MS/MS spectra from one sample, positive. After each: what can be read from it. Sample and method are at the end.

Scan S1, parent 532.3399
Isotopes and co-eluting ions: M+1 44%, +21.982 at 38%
strong (>30%): 532.336 [precursor] 391.321 [C25H43O3+ (loss of C2H8NO4P)]
medium (5-30%): 357.737 255.106 142.123 [C8H16NO+]
weak (<5%): 131.084
Identity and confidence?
LPE 22:3, C27H50NO7P, [M+H]+; lysophosphatidylethanolamine by its class-specific fragments. Observed at 5.2 min. Collision energy 21.

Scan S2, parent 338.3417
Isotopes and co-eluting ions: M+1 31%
strong (>30%): 338.342 [precursor]
medium (5-30%): 321.315 [C22H41O+ (loss of NH3)] 303.304 [C22H39+ (loss of H2O + NH3)]
weak (<5%): 256.263 [C16H34NO+ (loss of C6H10)] 203.085 149.133 [C11H17+ (loss of C11H27NO)] 135.117 [C10H15+] 128.107 [C7H14NO+] 121.101 [C9H13+] 114.091 [C6H12NO+] 111.117 [C8H15+] 109.101 [C8H13+] 97.101 [C7H13+] 95.086 [C7H11+] 83.086 [C6H11+] 81.070 [C6H9+] 71.086 [C5H11+] 69.070 [C5H9+]
What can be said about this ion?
The ion is C22H44NO+. Observed at 5.2 min. Collision energy 21.

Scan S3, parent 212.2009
strong (>30%): 212.201 [precursor]
medium (5-30%): 140.143 [C9H18N+ (loss of C4H8O)]
weak (<5%): 170.153 [C10H20NO+ (loss of C3H6)] 154.159 [C10H20N+ (loss of C3H6O)] 152.143 [C10H18N+ (loss of C3H8O)] 112.112 [C7H14N+ (loss of C6H12O)] 86.096 [C5H12N+ (loss of C8H14O)] 83.086 [C6H11+ (loss of C7H15NO)] 77.958 72.081 [C4H10N+ (loss of C9H16O)] 70.065 [C4H8N+ (loss of C9H18O)]
Which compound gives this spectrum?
The ion is C13H26NO+. Observed at 5.2 min. Collision energy 21.

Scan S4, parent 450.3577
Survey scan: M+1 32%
strong (>30%): 60.081 [C3H10N+]
medium (5-30%): 450.358 [precursor] 391.284 [C24H39O4+ (loss of C3H9N)] 203.085
weak (<5%): 149.023 [C8H5O3+]
What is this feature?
The ion is C27H48NO4+. Observed at 5.2 min. Collision energy 21.

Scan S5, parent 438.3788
strong (>30%): 438.379 [precursor] 421.348 263.999 239.149 [C10H23O6+ (loss of C13H29N)] 133.086 89.060
medium (5-30%): 435.815 244.926
What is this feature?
Likely formula C23H48O6 ([M+NH4]+, ion C23H52NO6+). Likely class: Organooxygen compounds. Observed at 5.2 min. Collision energy 21.
Structure candidates for C23H48O6 [M+NH4]+, most likely first: 2-[2-[2-[2-(2-tridecoxyethoxy)ethoxy]ethoxy]ethoxy]ethanol, CCCCCCCCCCCCCOCCOCCOCCOCCOCCO (0.15); CCCCCCCCCCCC(C)OCCOCCOCCOCCOCCO (in silico) (0.08); CC(C)CC(C)CCCC(C)CCOCCOCCOCCOCCOCCO (0.03); other (0.74)

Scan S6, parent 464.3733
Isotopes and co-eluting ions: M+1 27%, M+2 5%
strong (>30%): 74.096 [C4H12N+]
medium (5-30%): 464.373 [precursor]
weak (<5%): 391.285 149.023
Identity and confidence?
Tentative composition C28H50NO4+. Observed at 5.2 min. Collision energy 21.

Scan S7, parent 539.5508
strong (>30%): 284.295 [C18H38NO+] 256.263 [C16H34NO+]
medium (5-30%): 356.320 335.138 133.086 89.060 75.078
What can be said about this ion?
The ion is C34H71N2O2+. Likely class: Fatty Acyls. Observed at 5.2 min. Collision energy 21.

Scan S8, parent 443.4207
strong (>30%): 384.347 [C23H46NO3+ (loss of C3H9N)] 338.342 [C22H44NO+ (loss of C4H11NO2)] 60.081 [C3H10N+]
medium (5-30%): 389.365 [C26H47NO+•] 380.182 366.819 245.886
Which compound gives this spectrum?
The ion is C26H55N2O3+. Observed at 5.3 min. Collision energy 21.

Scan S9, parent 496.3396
strong (>30%): 496.338 [precursor] 283.175 184.074 [C5H15NO4P+] 133.086 104.107 [C5H14NO+]
medium (5-30%): 479.392 188.153 177.112 166.837 89.060 81.057
Which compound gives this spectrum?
The ion is C24H51NO7P+. Observed at 5.3 min. Collision energy 21.

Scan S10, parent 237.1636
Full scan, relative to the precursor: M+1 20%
strong (>30%): 237.164 [precursor] 131.085 [C10H11+ (loss of C8H10)]
weak (<5%): 222.140 [C17H18+•] 107.085 [C8H11+ (loss of C10H10)] 94.897
What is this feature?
The ion is C18H21+. Observed at 5.3 min. Collision energy 21.
Structure candidates, most likely first: 1,1-bis(3,5-dimethylphenyl)ethanol, Cc1cc(C)cc(C(C)(O)c2cc(C)cc(C)c2)c1 as [M+H-H2O]+ (0.08); 4-[1-(3,4-dimethylphenyl)ethenyl]-1,2-dimethylbenzene, C=C(c1ccc(C)c(C)c1)c1ccc(C)c(C)c1 as [M+H]+ (0.05); 1-[1-(3,5-dimethylphenyl)ethenyl]-3,5-dimethylbenzene, C=C(c1cc(C)cc(C)c1)c1cc(C)cc(C)c1 as [M+H]+ (0.04); 1,1-bis(2,5-dimethylphenyl)ethanol, Cc1ccc(C)c(C(C)(O)c2cc(C)ccc2C)c1 as [M+H-H2O]+ (0.03); other (0.80)

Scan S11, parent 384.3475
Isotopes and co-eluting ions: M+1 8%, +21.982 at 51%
strong (>30%): 338.342 [C22H44NO+ (loss of CH2O2)]
medium (5-30%): 321.316 [C22H41O+ (loss of CH5NO2)] 239.010 201.902 102.083 76.967
Annotation?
The ion is C23H46NO3+. Observed at 5.3 min. Collision energy 21.

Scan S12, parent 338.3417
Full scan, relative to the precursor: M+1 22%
strong (>30%): 338.342 [precursor]
medium (5-30%): 321.315 [C22H41O+ (loss of NH3)]
weak (<5%): 303.304 [C22H39+ (loss of H2O + NH3)] 256.263 [C16H34NO+ (loss of C6H10)] 203.085 149.132 [C11H17+ (loss of C11H27NO)] 135.117 [C10H15+] 128.107 [C7H14NO+] 123.117 [C9H15+] 114.091 [C6H12NO+] 111.117 [C8H15+] 109.101 [C8H13+] 97.101 [C7H13+] 95.086 [C7H11+] 83.085 [C6H11+] 81.070 [C6H9+] 69.070 [C5H9+] 57.070 [C4H9+]
Which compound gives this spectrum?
The ion is C22H44NO+. Observed at 5.3 min. Collision energy 21.

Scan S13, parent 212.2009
strong (>30%): 212.201 [precursor]
medium (5-30%): 203.085 154.159 [C10H20N+ (loss of C3H6O)] 140.143 [C9H18N+ (loss of C4H8O)]
weak (<5%): 170.154 [C10H20NO+ (loss of C3H6)] 152.144 [C10H18N+ (loss of C3H8O)] 112.112 [C7H14N+ (loss of C6H12O)] 100.112 [C6H14N+ (loss of C7H12O)] 86.096 [C5H12N+ (loss of C8H14O)] 72.081 [C4H10N+ (loss of C9H16O)] 60.031
What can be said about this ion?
The ion is C13H26NO+. Observed at 5.3 min. Collision energy 21.

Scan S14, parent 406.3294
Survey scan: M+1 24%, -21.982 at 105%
strong (>30%): 406.329 [precursor] 360.324 [C22H43NNaO+ (loss of CH2O2)]
medium (5-30%): 203.085
weak (<5%): 402.319 333.099 308.702 219.781 113.086 60.988
Best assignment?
The ion is C23H45NNaO3+. Another ion of the same compound would help confirm this. Observed at 5.4 min. Collision energy 21.

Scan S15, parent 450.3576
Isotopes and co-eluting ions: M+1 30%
strong (>30%): 60.081 [C3H10N+]
medium (5-30%): 450.358 [precursor] 391.283 [C24H39O4+ (loss of C3H9N)]
weak (<5%): 149.023 [C8H5O3+]
Best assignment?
The ion is C27H48NO4+. Observed at 5.4 min. Collision energy 21.

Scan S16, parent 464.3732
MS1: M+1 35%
strong (>30%): 74.096 [C4H12N+]
medium (5-30%): 464.373 [precursor]
Which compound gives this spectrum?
Tentative composition C28H50NO4+. Observed at 5.4 min. Collision energy 21.

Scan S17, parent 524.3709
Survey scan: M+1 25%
strong (>30%): 524.371 [precursor] 184.073 [C5H15NO4P+] 104.107 [C5H14NO+]
medium (5-30%): 506.361 [C26H53NO6P+ (loss of H2O)]
weak (<5%): 121.080 69.928 59.890
Best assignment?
lysophosphatidylcholine; LPC 18:0; C26H54NO7P; [M+H]+. Observed at 5.4 min. Collision energy 21.

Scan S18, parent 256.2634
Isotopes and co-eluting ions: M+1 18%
strong (>30%): 256.263 [precursor]
weak (<5%): 194.009 88.076 [C4H10NO+ (loss of C12H24)]
Annotation?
The ion is C16H34NO+. Possibly formed in the source. Observed at 5.4 min. Collision energy 21.

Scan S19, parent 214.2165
strong (>30%): 214.217 [precursor] 154.159 [C10H20N+ (loss of C3H8O)]
medium (5-30%): 158.027 141.001
weak (<5%): 166.808 124.927 54.963
What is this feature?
Likely formula C13H27NO ([M+H]+, ion C13H28NO+). Observed at 5.4 min. Collision energy 21.

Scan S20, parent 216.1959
strong (>30%): 216.196 [precursor] 198.185 [C12H24NO+ (loss of H2O)] 184.169 [C11H22NO+ (loss of CH4O)]
medium (5-30%): 173.081 140.143 [C9H18N+ (loss of C3H8O2)] 126.128 [C8H16N+ (loss of C4H10O2)]
Annotation?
Likely formula C12H25NO2 ([M+H]+, ion C12H26NO2+). Observed at 5.4 min. Collision energy 21.

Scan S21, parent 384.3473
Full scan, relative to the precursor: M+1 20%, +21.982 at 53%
strong (>30%): 338.341 [C22H44NO+ (loss of CH2O2)]
medium (5-30%): 384.347 [precursor] 344.328 265.276 222.955 188.797 77.101
Best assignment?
The ion is C23H46NO3+. Observed at 5.5 min. Collision energy 21.

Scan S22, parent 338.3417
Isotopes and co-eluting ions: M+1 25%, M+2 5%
strong (>30%): 338.342 [precursor]
medium (5-30%): 321.315 [C22H41O+ (loss of NH3)]
weak (<5%): 303.305 [C22H39+ (loss of H2O + NH3)] 256.263 [C16H34NO+ (loss of C6H10)] 149.133 [C11H17+ (loss of C11H27NO)] 135.117 [C10H15+] 128.107 [C7H14NO+] 121.101 [C9H13+] 114.091 [C6H12NO+] 111.117 [C8H15+] 100.076 [C5H10NO+] 97.101 [C7H13+] 95.086 [C7H11+] 83.086 [C6H11+] 81.070 [C6H9+] 71.085 [C5H11+] 69.070 [C5H9+] 57.070 [C4H9+]
Best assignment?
The ion is C22H44NO+. Observed at 5.5 min. Collision energy 21.

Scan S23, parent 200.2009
strong (>30%): 200.201 [precursor] 140.143 [C9H18N+ (loss of C3H8O)]
weak (<5%): 74.096
Which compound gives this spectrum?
Likely formula C12H25NO ([M+H]+, ion C12H26NO+). Observed at 5.5 min. Collision energy 21.

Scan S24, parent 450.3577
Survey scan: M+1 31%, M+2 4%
strong (>30%): 60.081 [C3H10N+]
medium (5-30%): 450.357 [precursor] 391.285 [C24H39O4+ (loss of C3H9N)]
weak (<5%): 149.023 [C8H5O3+]
What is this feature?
The ion is C27H48NO4+. Observed at 5.5 min. Collision energy 21.

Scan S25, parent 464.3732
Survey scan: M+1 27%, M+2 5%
strong (>30%): 74.096 [C4H12N+]
medium (5-30%): 464.373 [precursor]
weak (<5%): 391.285 57.070
Annotation?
Tentative composition C28H50NO4+. Observed at 5.5 min. Collision energy 21.

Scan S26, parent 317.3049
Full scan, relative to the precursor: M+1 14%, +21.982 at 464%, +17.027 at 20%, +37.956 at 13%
strong (>30%): 93.055 [C3H9O3+] 75.044 [C3H7O2+] 71.086 [C5H11+] 57.070 [C4H9+] 57.034 [C3H5O+]
medium (5-30%): 162.978 103.947 85.101 [C6H13+] 69.992
What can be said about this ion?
C19H40O3, [M+H]+: MG O-16:0 or an isomer (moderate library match). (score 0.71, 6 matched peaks). Observed at 5.5 min. Collision energy 21.

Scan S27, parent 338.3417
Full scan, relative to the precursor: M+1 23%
strong (>30%): 338.342 [precursor]
medium (5-30%): 256.264 [C16H34NO+ (loss of C6H10)]
weak (<5%): 321.315 [C22H41O+ (loss of NH3)] 303.305 [C22H39+ (loss of H2O + NH3)] 203.086 97.101 [C7H13+] 95.086 [C7H11+] 83.086 [C6H11+]
Best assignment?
The ion is C22H44NO+. Observed at 5.6 min. Collision energy 21.

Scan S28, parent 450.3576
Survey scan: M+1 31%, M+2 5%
strong (>30%): 60.081 [C3H10N+]
medium (5-30%): 450.357 [precursor] 391.284 [C24H39O4+ (loss of C3H9N)]
weak (<5%): 149.023
Best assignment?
The ion is C27H48NO4+. Observed at 5.7 min. Collision energy 21.

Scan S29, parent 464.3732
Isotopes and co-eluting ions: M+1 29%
strong (>30%): 74.096 [C4H12N+]
medium (5-30%): 464.373 [precursor]
weak (<5%): 57.070
What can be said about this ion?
Tentative composition C28H50NO4+. Observed at 5.7 min. Collision energy 21.

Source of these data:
Sample origin: Homo sapiens; human cytomegalovirus
Acquired on: Thermo Orbitrap Exploris 240
Study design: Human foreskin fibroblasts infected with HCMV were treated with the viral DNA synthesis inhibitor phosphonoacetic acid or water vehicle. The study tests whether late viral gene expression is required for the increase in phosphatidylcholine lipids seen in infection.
This injection: material: cultured primary fibroblast cells; method: positive mode, reversed phase C18; time: 72 hours post infection; treatment: HCMV infection with vehicle (water); strain: primary human foreskin fibroblasts (HFF)
Title: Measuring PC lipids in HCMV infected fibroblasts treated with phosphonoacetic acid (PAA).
